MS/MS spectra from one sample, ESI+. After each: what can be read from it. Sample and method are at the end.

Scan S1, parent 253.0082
strong (>30%): 134.0039 [C5H5NNaS+ loss of C3H5NO2S] 141.9937 [C3H5NNaO2S+ loss of C5H5NS]
medium (5-30%): 253.0078 [C8H10N2NaO2S2+ precursor]
weak (<5%): 110.0220 142.9970 165.9763
-> Likely formula C8H10N2O2S2 ([M+Na]+, ion C8H10N2NaO2S2+). Confidence 0.99. Retention time: 6.4 min.
Possible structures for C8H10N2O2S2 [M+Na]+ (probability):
2-amino-3-(pyridin-2-yldisulfanyl)propanoic acid, NC(CSSc1ccccn1)C(=O)O, p=44%
N-hydroxy-3-(pyridin-2-yldisulfanyl)propanamide, O=C(CCSSc1ccccn1)NO, p=6%
none of these, p=50%

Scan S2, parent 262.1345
strong (>30%): 118.0656 [C8H8N+ loss of C9H8N2] 144.0686 [C9H8N2+•] 145.0765 [C9H9N2+ loss of C8H7N] 245.1079 [C17H13N2+ loss of NH3] 262.1345 [C17H16N3+ precursor]
medium (5-30%): 91.0551 [C7H7+ loss of C10H9N3] 246.1114
weak (<5%): 119.0690 119.0734 146.0605
-> Likely formula C17H15N3 ([M+H]+, ion C17H16N3+). Confidence 0.98. Retention time: 9.2 min.
Possible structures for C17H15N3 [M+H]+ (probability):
N-[(E)-(2-methylphenyl)methylideneamino]quinolin-2-amine, Cc1ccccc1C=NNc1ccc2ccccc2n1, p=47%
N-[(E)-(4-methylphenyl)methylideneamino]quinolin-2-amine, Cc1ccc(C=NNc2ccc3ccccc3n2)cc1, p=19%
none of these, p=34%

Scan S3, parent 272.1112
strong (>30%): 272.1111 [C16H18NOS+ precursor]
medium (5-30%): 133.0651 [C9H9O+ loss of C7H9NS] 161.0964 [C11H13O+ loss of C5H5NS]
weak (<5%): 105.0705 [C8H9+ loss of C8H9NOS] 112.0221 [C5H6NS+ loss of C11H12O] 124.0219 [C6H6NS+ loss of C10H12O] 128.0499 134.0686 152.0166 [C7H6NOS+ loss of C9H12] 162.0992 162.1049 238.1231 [C16H16NO+ loss of H2S] 245.1078 255.0930
-> Likely formula C16H17NOS ([M+H]+, ion C16H18NOS+). Confidence 0.73. Retention time: 9.9 min.
Possible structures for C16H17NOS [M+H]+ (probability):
1-(4-ethylphenyl)-2-pyridin-2-ylsulfanylpropan-1-one, CCc1ccc(C(=O)C(C)Sc2ccccn2)cc1, p=23%
none of these, p=77%

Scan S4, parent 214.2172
strong (>30%): 102.0921 [C5H12NO+ loss of C8H16] 139.0029 214.2172 [C13H28NO+ precursor]
medium (5-30%): 57.0710 [C4H9+ loss of C9H19NO] 71.0865 [C5H11+ loss of C8H17NO] 111.0083 157.0136
weak (<5%): 68.9980 103.0955 140.0064 145.0765
-> Likely formula C13H27NO ([M+H]+, ion C13H28NO+). Confidence 0.96. Retention time: 11.1 min.
Possible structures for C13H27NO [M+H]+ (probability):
N-octylpentanamide, CCCCCCCCNC(=O)CCCC, p=10%
3-methyl-N-octylbutanamide, CCCCCCCCNC(=O)CC(C)C, p=4%
none of these, p=86%

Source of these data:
Organism or sample type: Homo sapiens
MS platform: Q Exactive
Time: 24 h
Material: cultured cells
Title: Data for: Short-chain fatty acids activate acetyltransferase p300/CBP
